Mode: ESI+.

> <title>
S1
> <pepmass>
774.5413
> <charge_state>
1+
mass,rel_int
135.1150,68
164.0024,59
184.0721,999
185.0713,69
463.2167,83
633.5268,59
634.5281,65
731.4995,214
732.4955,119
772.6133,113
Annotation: Main product ions: 732.4955 C42H71NO7P+, 731.4995 C43H72O7P+. Best ion formula, uncertain: C45H77NO7P+. Likely class: Glycerophospholipids. (p = 0.86). It comes off at 12.6 min.

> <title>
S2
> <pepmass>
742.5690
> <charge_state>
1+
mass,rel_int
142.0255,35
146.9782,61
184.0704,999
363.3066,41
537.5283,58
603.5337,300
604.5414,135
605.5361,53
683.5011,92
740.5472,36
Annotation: The ion is C40H82NNaO7P+. Likely class: Glycerophospholipids. Another ion of the same compound would help confirm this. (p = 0.90). It comes off at 11.2 min.

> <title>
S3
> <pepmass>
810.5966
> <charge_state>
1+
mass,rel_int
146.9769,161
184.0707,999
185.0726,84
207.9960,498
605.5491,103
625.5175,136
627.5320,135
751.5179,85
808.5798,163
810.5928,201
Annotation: The ion is C44H86NNaO8P+. (p = 0.95). It comes off at 13.2 min.

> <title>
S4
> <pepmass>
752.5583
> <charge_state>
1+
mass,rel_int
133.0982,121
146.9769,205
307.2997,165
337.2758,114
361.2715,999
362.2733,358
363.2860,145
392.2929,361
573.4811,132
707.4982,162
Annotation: Assigned ions: 707.4982 C41H72O7P+, 361.2715 C23H37O3+, 307.2997 C21H39O+. The ion is C43H79NO7P+. (p = 1.00). It comes off at 13.1 min.

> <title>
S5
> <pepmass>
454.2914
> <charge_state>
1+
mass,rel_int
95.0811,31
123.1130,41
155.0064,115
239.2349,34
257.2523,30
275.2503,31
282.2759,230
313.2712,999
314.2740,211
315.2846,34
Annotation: Level 3: LPE 16:0 | C21H44NO7P | [M+H]+. Branching and the place of the chain on the backbone are not determined. It comes off at 6.7 min.

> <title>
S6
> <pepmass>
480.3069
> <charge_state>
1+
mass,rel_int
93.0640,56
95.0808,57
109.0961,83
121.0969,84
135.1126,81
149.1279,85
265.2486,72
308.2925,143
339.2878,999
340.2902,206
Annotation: LPE 18:1, C23H46NO7P, [M+H]+; lysophosphatidylethanolamine by its class-specific fragments. Double-bond position and branching are not determined. It comes off at 6.7 min.

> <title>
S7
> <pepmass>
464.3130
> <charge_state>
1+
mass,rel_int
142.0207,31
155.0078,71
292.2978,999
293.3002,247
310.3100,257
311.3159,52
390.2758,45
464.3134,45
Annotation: LPE O-18:2, C23H46NO6P, [M+H]+ (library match). It comes off at 7.0 min.

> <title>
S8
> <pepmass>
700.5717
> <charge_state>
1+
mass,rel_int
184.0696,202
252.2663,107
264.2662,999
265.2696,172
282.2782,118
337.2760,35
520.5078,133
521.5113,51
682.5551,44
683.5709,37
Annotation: Main product ions: 520.5078 C34H66NO2+, 282.2782 C18H36NO+. Fragments are those of a hexosylceramide. Mass fits HexCer 18:1;O2/16:0, C40H77NO8, as [M+H]+. It comes off at 10.9 min.

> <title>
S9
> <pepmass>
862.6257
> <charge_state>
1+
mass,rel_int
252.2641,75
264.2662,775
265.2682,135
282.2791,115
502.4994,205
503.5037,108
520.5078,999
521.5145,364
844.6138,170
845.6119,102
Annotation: Hex2Cer 18:1;O2/16:0, C46H87NO13, [M+H]+ (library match). It comes off at 10.5 min.

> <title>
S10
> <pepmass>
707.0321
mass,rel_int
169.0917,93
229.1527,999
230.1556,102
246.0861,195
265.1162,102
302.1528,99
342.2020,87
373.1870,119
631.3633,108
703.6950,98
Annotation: No confident match or formula. It comes off at 4.9 min.

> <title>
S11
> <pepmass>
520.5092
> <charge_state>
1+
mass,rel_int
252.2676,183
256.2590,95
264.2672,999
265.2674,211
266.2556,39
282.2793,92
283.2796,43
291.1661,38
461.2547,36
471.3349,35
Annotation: Cer 18:1;O2/16:0, C34H67NO3, [M+H-H2O]+; ceramide by its class-specific fragments. Double-bond positions are not determined. It comes off at 12.5 min.

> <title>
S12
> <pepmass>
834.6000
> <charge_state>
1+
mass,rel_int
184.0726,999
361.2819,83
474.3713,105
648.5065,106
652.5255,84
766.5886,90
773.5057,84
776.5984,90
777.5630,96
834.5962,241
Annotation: PC 40:6, C48H84NO8P, [M+H]+; phosphatidylcholine by its class-specific fragments. Sum composition; the individual chains are not resolved. It comes off at 10.2 min.

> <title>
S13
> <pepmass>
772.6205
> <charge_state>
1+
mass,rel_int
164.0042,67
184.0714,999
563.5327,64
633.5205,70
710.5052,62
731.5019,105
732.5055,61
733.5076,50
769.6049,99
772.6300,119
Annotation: [M+H]+ of PC O-36:2, C44H86NO7P (rule-based lipid annotation). Only the total of carbons and double bonds is known. It comes off at 12.6 min.

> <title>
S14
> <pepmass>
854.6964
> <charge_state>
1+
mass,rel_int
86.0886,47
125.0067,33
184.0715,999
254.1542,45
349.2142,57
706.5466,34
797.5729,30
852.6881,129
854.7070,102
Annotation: Lipid: PC O-42:3 (C50H96NO7P, [M+H]+). Only the total of carbons and double bonds is known. It comes off at 10.2 min.

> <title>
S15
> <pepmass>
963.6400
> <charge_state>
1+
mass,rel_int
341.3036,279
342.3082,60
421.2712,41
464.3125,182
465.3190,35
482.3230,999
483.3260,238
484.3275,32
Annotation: The ion is C46H97N2O14P2+. (p = 0.95). It comes off at 7.3 min.

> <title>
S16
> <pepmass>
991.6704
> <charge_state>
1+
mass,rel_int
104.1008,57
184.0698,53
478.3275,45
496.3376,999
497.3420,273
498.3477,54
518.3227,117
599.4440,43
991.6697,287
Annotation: Fragments: 599.4440 C29H63N2O10+, 518.3227 C26H49NO7P+, 496.3376 C24H51NO7P+, 478.3275 C24H49NO6P+. The ion is C48H101N2O14P2+. (p = 0.97). It comes off at 6.7 min.

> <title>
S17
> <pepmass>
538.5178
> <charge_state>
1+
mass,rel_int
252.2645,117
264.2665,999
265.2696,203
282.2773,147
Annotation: ceramide; Cer 18:1;O2/16:0; C34H67NO3; [M+H]+. Double-bond positions are not determined. It comes off at 12.5 min.

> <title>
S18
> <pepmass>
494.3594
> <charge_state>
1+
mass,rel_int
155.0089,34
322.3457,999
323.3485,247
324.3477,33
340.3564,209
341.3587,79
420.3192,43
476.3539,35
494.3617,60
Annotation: Assigned ions: 340.3564 C22H46NO+, 322.3457 C22H44N+. LPE O-20:1, C25H52NO6P, [M+H]+ (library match). Double-bond position and branching are not determined. It comes off at 8.3 min.

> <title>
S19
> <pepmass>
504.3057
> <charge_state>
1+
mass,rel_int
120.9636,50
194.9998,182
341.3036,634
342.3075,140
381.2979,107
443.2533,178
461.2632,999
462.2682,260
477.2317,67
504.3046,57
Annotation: Fragment formulas: 461.2632 C21H43NaO7P+, 341.3036 C21H41O3+. [M+Na]+ of C23H48NO7P. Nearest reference: LPE 18:0; the fit is partial. It comes off at 7.3 min.

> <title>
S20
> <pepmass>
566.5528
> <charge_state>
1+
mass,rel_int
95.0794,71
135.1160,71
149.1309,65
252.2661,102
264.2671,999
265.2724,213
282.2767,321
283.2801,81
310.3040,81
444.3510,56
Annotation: Assigned ions: 264.2671 C18H34N+, 135.1160 C10H15+. Lipid: Cer 18:1;O2/18:0 (C36H71NO3, [M+H]+). It comes off at 10.9 min.

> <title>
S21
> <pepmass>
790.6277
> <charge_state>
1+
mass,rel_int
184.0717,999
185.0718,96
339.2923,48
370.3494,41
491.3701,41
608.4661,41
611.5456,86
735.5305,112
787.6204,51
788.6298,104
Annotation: phosphatidylcholine; PC 36:0; C44H88NO8P; [M+H]+. It comes off at 12.7 min.

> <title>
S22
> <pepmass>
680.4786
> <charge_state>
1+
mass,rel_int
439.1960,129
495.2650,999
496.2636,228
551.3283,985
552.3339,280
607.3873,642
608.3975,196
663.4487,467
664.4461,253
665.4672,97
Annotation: The ion is C42H67NO4P+. Likely class: Organic phosphoric acids and derivatives. (p = 0.94). It comes off at 9.4 min.

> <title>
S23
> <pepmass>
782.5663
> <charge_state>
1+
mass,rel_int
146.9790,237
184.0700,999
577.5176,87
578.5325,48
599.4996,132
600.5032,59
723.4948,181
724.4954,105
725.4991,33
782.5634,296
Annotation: The ion is C42H82NNaO8P+. (p = 0.97). It comes off at 10.4 min.

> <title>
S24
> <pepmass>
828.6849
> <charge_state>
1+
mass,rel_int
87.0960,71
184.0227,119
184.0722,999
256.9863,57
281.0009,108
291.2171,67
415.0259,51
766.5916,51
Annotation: Lipid: PC O-40:2 (C48H94NO7P, [M+H]+). It comes off at 10.6 min.

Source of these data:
Organism: Homo sapiens
MS platform: maXis
Extract: ethyl acetate and methanol
Clinical group: cystic fibrosis
Material: sputum
Method: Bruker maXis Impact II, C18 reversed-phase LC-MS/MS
Dataset: Longitudinal CF Sputum Samples
